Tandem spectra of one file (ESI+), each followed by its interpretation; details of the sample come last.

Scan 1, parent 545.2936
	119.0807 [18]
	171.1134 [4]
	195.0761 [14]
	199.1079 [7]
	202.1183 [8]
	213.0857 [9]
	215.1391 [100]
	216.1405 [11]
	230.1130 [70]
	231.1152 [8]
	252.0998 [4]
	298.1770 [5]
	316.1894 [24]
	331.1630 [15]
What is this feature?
Ion C23H41N6O9+, likely [M+H]+ of C23H40N6O9; structure open. Likely class: Carboxylic acids and derivatives. Retention time: 1.1 min.
Candidates for C23H40N6O9 [M+H]+, with the chance of each: CC(C)C(NC(=O)C1CCCN1C(=O)C(NC(=O)C(CCC(N)=O)NC(=O)C(N)C(C)O)C(C)O)C(=O)O (in silico): 22%; other: 78%
Peak formulas, by exact mass: 316.1894 = C19H26NO3+; 252.0998 = C16H14NO2+; 230.1130 = C9H16N3O4+; 215.1391 = C10H19N2O3+; 202.1183 = C8H16N3O3+; 199.1079 = C9H15N2O3+; 195.0761 = C9H11N2O3+; 119.0807 = C4H11N2O2+

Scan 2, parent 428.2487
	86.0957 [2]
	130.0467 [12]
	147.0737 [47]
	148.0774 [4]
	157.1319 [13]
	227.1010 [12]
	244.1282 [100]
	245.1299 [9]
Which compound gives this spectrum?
Ion C19H34N5O6+, likely [M+H]+ of C19H33N5O6; structure open. Likely class: Polypeptides. Retention time: 1.1 min.
Candidates for C19H33N5O6 [M+H]+, with the chance of each: CCC(C)C(NC(=O)C(C)N)C(=O)N1CCCC1C(=O)NC(CCC(N)=O)C(=O)O (in silico): 13%; CC(C)CC(NC(=O)C(C)N)C(=O)N1CCCC1C(=O)NC(CCC(N)=O)C(=O)O (in silico): 8%; other: 79%
Peak formulas, by exact mass: 244.1282 = C10H18N3O4+; 227.1010 = C10H15N2O4+; 157.1319 = C8H17N2O+

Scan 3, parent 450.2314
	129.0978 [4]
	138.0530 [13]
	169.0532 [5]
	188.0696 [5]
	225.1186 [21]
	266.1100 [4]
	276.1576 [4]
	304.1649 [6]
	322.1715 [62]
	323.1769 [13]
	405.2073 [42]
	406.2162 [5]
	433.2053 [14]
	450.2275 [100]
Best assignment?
Ion C19H33N5NaO6+, likely [M+Na]+ of C19H33N5O6; structure open. Likely class: Polypeptides. Retention time: 1.1 min.
Candidates for C19H33N5O6 [M+Na]+, with the chance of each: CC(C)CC(NC(=O)C(C)N)C(=O)N1CCCC1C(=O)NC(CCC(N)=O)C(=O)O (in silico): 14%; CCC(C)C(NC(=O)C(C)N)C(=O)N1CCCC1C(=O)NC(CCC(N)=O)C(=O)O (in silico): 5%; other: 81%
Peak formulas, by exact mass: 450.2275 = precursor; 433.2053 = C19H30N4NaO6+ loss of NH3; 405.2073 = C18H30N4NaO5+ loss of CH3NO; 304.1649 = C16H22N3O3+; 188.0696 = C11H10NO2+

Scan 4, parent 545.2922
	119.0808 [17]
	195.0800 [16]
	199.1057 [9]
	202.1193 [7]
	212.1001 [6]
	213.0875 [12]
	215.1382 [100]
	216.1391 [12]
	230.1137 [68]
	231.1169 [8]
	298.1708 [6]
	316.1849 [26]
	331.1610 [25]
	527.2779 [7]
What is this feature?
Ion C23H41N6O9+, likely [M+H]+ of C23H40N6O9; structure open. Likely class: Carboxylic acids and derivatives. Retention time: 1.1 min.
Candidates for C23H40N6O9 [M+H]+, with the chance of each: CC(C)C(NC(=O)C1CCCN1C(=O)C(NC(=O)C(CCC(N)=O)NC(=O)C(N)C(C)O)C(C)O)C(=O)O (in silico): 22%; other: 78%
Peak formulas, by exact mass: 527.2779 = C23H39N6O8+ loss of H2O; 331.1610 = C13H23N4O6+; 316.1849 = C14H26N3O5+; 298.1708 = C9H24N5O6+; 215.1382 = C10H19N2O3+; 199.1057 = C9H15N2O3+; 195.0800 = C14H11O+; 119.0808 = C4H11N2O2+

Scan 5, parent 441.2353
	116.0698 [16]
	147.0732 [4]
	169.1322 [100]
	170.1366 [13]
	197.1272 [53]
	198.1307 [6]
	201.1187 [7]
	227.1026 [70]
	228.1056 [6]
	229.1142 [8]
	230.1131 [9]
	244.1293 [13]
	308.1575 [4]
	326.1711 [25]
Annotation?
Ion C20H33N4O7+, likely [M+H]+ of C20H32N4O7; structure open. Likely class: Polypeptides. Retention time: 1.2 min.
Candidates for C20H32N4O7 [M+H]+, with the chance of each: CC(C)C(NC(=O)C1CCCN1)C(=O)NC(CCC(=O)O)C(=O)N1CCCC1C(=O)O (in silico): 22%; other: 78%
Peak formulas, by exact mass: 326.1711 = C15H24N3O5+; 230.1131 = C9H16N3O4+; 229.1142 = C5H17N4O6+; 227.1026 = C10H15N2O4+; 197.1272 = C10H17N2O2+; 169.1322 = C9H17N2O+; 116.0698 = C5H10NO2+

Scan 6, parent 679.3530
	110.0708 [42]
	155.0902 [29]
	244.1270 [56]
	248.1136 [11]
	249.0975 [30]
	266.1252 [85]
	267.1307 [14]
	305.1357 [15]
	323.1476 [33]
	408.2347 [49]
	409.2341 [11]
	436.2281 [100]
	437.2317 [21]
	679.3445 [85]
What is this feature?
Ion C29H47N10O9+, likely [M+H]+ of C29H46N10O9; structure open. Likely class: Polypeptides. Retention time: 1.2 min.
Candidates for C29H46N10O9 [M+H]+, with the chance of each: CC(C)CC(NC(=O)CNC(=O)C(CCC(N)=O)NC(=O)C(N)Cc1cnc[nH]1)C(=O)N1CCCC1C(=O)NC(CCC(N)=O)C(=O)O: 46%; CCC(C)C(NC(=O)CNC(=O)C(CCC(N)=O)NC(=O)C(N)Cc1cnc[nH]1)C(=O)N1CCCC1C(=O)NC(CCC(N)=O)C(=O)O (in silico): 5%; other: 49%
Peak formulas, by exact mass: 679.3445 = precursor; 110.0708 = C5H8N3+

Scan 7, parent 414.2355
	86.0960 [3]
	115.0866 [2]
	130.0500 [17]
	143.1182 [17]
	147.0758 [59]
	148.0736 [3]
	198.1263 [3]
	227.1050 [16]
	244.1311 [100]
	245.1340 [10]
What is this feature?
Ion C18H32N5O6+, likely [M+H]+ of C18H31N5O6; structure open. Likely class: Polypeptides. Retention time: 1.2 min.
Candidates for C18H31N5O6 [M+H]+, with the chance of each: CCC(C)C(NC(=O)CN)C(=O)N1CCCC1C(=O)NC(CCC(N)=O)C(=O)O (in silico): 11%; CC(C)CC(NC(=O)CN)C(=O)N1CCCC1C(=O)NC(CCC(N)=O)C(=O)O (in silico): 5%; other: 84%
Peak formulas, by exact mass: 244.1311 = C15H18NO2+; 227.1050 = C15H15O2+; 147.0758 = C5H11N2O3+; 143.1182 = C7H15N2O+; 130.0500 = C5H8NO3+

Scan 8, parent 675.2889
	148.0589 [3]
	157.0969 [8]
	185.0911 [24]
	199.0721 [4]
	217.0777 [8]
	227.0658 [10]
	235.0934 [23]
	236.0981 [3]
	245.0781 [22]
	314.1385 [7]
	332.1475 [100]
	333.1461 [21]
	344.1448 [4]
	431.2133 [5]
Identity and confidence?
Ion C27H43N6O14+, likely [M+H]+ of C27H42N6O14; structure open. Likely class: Polypeptides. Retention time: 1.5 min.
Peak formulas, by exact mass: 199.0721 = C9H7N6+; 185.0911 = C8H13N2O3+; 157.0969 = C7H13N2O2+

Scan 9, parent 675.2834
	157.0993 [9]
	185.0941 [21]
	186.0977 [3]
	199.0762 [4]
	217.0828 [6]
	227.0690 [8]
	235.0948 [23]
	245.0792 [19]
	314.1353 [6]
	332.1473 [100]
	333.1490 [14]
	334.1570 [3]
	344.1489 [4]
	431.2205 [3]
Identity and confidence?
Ion C27H43N6O14+, likely [M+H]+ of C27H42N6O14; structure open. Likely class: Polypeptides. Retention time: 1.5 min.
Peak formulas, by exact mass: 227.0690 = C14H11O3+; 185.0941 = C13H13O+; 157.0993 = C12H13+

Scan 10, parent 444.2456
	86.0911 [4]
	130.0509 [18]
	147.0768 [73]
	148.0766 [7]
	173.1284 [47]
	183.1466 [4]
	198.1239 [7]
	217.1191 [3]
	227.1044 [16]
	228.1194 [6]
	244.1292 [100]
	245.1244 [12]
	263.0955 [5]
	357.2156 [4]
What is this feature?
Ion C19H34N5O7+, likely [M+H]+ of C19H33N5O7; structure open. Retention time: 1.5 min.
Candidates for C19H33N5O7 [M+H]+, with the chance of each: CCC(C)C(NC(=O)C(N)CO)C(=O)N1CCCC1C(=O)NC(CCC(N)=O)C(=O)O (in silico): 13%; CC(C)CC(NC(=O)C(N)CO)C(=O)N1CCCC1C(=O)NC(CCC(N)=O)C(=O)O (in silico): 6%; other: 81%
Peak formulas, by exact mass: 263.0955 = C8H15N4O6+; 228.1194 = C6H18N3O6+; 227.1044 = C15H15O2+; 173.1284 = C8H17N2O2+; 147.0768 = C5H11N2O3+

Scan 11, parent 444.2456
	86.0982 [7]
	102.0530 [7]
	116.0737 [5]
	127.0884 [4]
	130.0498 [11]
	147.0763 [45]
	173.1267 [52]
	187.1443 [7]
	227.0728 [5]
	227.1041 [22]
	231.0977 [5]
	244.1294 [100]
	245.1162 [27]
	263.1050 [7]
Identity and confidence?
Ion C19H34N5O7+, likely [M+H]+ of C19H33N5O7; structure open. Retention time: 1.6 min.
Peak formulas, by exact mass: 231.0977 = C9H15N2O5+; 187.1443 = C9H19N2O2+; 173.1267 = C8H17N2O2+; 147.0763 = C5H11N2O3+; 130.0498 = C5H8NO3+

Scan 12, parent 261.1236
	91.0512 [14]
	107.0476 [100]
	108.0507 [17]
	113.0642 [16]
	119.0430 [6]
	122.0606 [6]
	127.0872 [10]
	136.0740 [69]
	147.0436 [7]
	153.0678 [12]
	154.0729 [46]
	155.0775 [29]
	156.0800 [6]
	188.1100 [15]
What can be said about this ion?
C14H16N2O3, [M+H]+: cyclo(tyrosyl-prolyl) or an isomer (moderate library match). O=C1C(Cc2ccc(O)cc2)N=C(O)C2CCCN12. Belongs to Organic acids and derivatives > Carboxylic acids and derivatives. Retention time: 1.8 min.
Peak formulas, by exact mass: 153.0678 = C12H9+; 147.0436 = C9H7O2+; 136.0740 = C8H10NO+; 127.0872 = C6H11N2O+; 122.0606 = C7H8NO+; 119.0430 = C3H7N2O3+; 107.0476 = C7H7O+

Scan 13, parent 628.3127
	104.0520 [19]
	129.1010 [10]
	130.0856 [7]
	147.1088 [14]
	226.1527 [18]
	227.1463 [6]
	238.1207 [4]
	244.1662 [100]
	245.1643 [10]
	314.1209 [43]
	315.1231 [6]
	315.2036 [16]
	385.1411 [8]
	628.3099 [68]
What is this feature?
Ion C27H46N7O8S+, likely [M+H]+ of C27H45N7O8S; structure open. Likely class: Polypeptides. Retention time: 1.8 min.
Candidates for C27H45N7O8S [M+H]+, with the chance of each: CSCCC(NC(=O)C(C)NC(=O)C1CCC(=O)N1)C(=O)NC(C)C(=O)N1CCCC1C(=O)NC(CCCCN)C(=O)O (in silico): 20%; other: 80%
Peak formulas, by exact mass: 628.3099 = precursor; 245.1643 = C15H21N2O+; 226.1527 = C11H20N3O2+; 130.0856 = C6H12NO2+; 129.1010 = C6H13N2O+; 104.0520 = C4H10NS+

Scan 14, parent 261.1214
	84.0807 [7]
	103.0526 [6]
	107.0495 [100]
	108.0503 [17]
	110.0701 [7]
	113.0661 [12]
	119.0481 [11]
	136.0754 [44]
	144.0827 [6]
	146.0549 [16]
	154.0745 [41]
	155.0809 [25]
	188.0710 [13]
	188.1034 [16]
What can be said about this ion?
[M+H]+ of C14H16N2O3: cyclo(tyrosyl-prolyl), O=C1NC(Cc2ccc(O)cc2)C(=O)N2CCCC12, or an isomer much like it. Likely class: Carboxylic acids and derivatives. Retention time: 1.8 min.
Candidates for C14H16N2O3 [M+H]+, with the chance of each: cyclo(tyrosyl-prolyl), O=C1NC(Cc2ccc(O)cc2)C(=O)N2CCCC12: 95%; other: 5%
Peak formulas, by exact mass: 188.0710 = C11H10NO2+ loss of C3H7NO; 155.0809 = C7H11N2O2+; 136.0754 = C8H10NO+; 119.0481 = C8H7O+; 107.0495 = C7H7O+; 103.0526 = C8H7+; 84.0807 = C5H10N+

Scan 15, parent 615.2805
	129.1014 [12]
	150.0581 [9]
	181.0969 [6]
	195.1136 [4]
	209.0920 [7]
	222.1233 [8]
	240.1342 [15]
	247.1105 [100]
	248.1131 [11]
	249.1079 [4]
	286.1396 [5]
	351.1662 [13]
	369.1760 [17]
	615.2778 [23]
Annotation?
Ion C26H43N6O9S+, likely [M+H]+ of C26H42N6O9S; structure open. Likely class: Polypeptides. Retention time: 1.9 min.
Candidates for C26H42N6O9S [M+H]+, with the chance of each: CSCCC(NC(=O)C1CCCN1C(=O)C(CCC(=O)O)NC(=O)C(CCCCN)NC(=O)C1CCC(=O)N1)C(=O)O (in silico): 23%; other: 77%
Peak formulas, by exact mass: 615.2778 = precursor; 222.1233 = C11H16N3O2+; 209.0920 = C10H13N2O3+; 181.0969 = C9H13N2O2+; 150.0581 = C5H12NO2S+; 129.1014 = C6H13N2O+

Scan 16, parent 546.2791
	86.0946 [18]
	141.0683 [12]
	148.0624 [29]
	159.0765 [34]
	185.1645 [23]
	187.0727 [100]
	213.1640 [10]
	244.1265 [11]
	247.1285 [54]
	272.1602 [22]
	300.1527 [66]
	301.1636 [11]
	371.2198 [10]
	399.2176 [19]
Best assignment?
Ion C23H40N5O10+, likely [M+H]+ of C23H39N5O10; structure open. Retention time: 2.1 min.
Peak formulas, by exact mass: 399.2176 = C17H35O10+; 301.1636 = C15H25O6+; 300.1527 = C13H22N3O5+; 272.1602 = C12H22N3O4+; 247.1285 = C10H19N2O5+; 244.1265 = C10H18N3O4+; 213.1640 = C16H21+; 185.1645 = C10H21N2O+; 159.0765 = C6H11N2O3+; 141.0683 = C11H9+; 86.0946 = C5H12N+

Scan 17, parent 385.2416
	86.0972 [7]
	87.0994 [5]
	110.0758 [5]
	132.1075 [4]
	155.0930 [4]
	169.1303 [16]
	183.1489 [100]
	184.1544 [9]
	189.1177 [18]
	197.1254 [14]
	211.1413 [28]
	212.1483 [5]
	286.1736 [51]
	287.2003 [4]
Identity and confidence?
Ion C18H33N4O5+, likely [M+H]+ of C18H32N4O5; structure open. Likely class: Polypeptides. Retention time: 2.2 min.
Candidates for C18H32N4O5 [M+H]+, with the chance of each: CC(C)CC(NC(=O)C1CCCN1C(=O)C(N)C(C)C)C(=O)NCC(=O)O (in silico): 17%; CCC(C)C(NC(=O)C1CCCN1C(=O)C(N)C(C)C)C(=O)NCC(=O)O (in silico): 5%; other: 78%
Peak formulas, by exact mass: 286.1736 = C13H24N3O4+ loss of C5H9NO; 211.1413 = C11H19N2O2+; 183.1489 = C10H19N2O+; 86.0972 = C5H12N+

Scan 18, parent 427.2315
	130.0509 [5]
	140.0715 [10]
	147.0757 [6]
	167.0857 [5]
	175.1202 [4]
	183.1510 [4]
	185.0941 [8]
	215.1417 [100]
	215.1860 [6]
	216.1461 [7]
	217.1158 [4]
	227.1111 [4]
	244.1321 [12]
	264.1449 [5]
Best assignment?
Unknown. Retention time: 2.4 min.

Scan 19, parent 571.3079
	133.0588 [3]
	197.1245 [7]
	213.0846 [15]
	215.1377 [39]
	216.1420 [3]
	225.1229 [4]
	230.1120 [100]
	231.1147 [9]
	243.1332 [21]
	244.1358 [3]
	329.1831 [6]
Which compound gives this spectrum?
Ion C25H43N6O9+, likely [M+H]+ of C25H42N6O9; structure open. Likely class: Polypeptides. Retention time: 2.6 min.
Candidates for C25H42N6O9 [M+H]+, with the chance of each: CCC(C)C(NC(=O)C(N)CCC(=O)O)C(=O)NC(C(=O)N1CCCC1C(=O)NC(CC(N)=O)C(=O)O)C(C)C: 49%; other: 51%
Peak formulas, by exact mass: 329.1831 = C19H25N2O3+; 230.1120 = C9H16N3O4+; 215.1377 = C10H19N2O3+; 213.0846 = C9H13N2O4+; 197.1245 = C5H17N4O4+

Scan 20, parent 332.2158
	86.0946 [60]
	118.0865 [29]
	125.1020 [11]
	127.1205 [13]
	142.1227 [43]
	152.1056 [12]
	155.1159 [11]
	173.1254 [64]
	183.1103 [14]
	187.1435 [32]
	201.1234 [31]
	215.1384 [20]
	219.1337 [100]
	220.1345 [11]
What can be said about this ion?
Ion C15H30N3O5+, likely [M+H]+ of C15H29N3O5; structure open. Retention time: 2.6 min.
Candidates for C15H29N3O5 [M+H]+, with the chance of each: Leu-Thr-Val, CC(C)CC(N)C(=O)NC(C(=O)NC(C(=O)O)C(C)C)C(C)O: 7%; Ile-Thr-Val, CCC(C)C(N)C(=O)NC(C(=O)NC(C(=O)O)C(C)C)C(C)O: 5%; other: 88%
Peak formulas, by exact mass: 219.1337 = C9H19N2O4+; 215.1384 = C10H19N2O3+; 201.1234 = C9H17N2O3+; 187.1435 = C9H19N2O2+; 183.1103 = C9H15N2O2+; 155.1159 = C8H15N2O+; 152.1056 = C9H14NO+; 142.1227 = C8H16NO+; 118.0865 = C5H12NO2+; 86.0946 = C5H12N+

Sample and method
Sample origin: Staphylococcus aureus
MS platform: impact
Sample: method: positive polarity, MS2; time: 1.50 h; strain: D712; medium: RPMI + 10% LB
Dataset: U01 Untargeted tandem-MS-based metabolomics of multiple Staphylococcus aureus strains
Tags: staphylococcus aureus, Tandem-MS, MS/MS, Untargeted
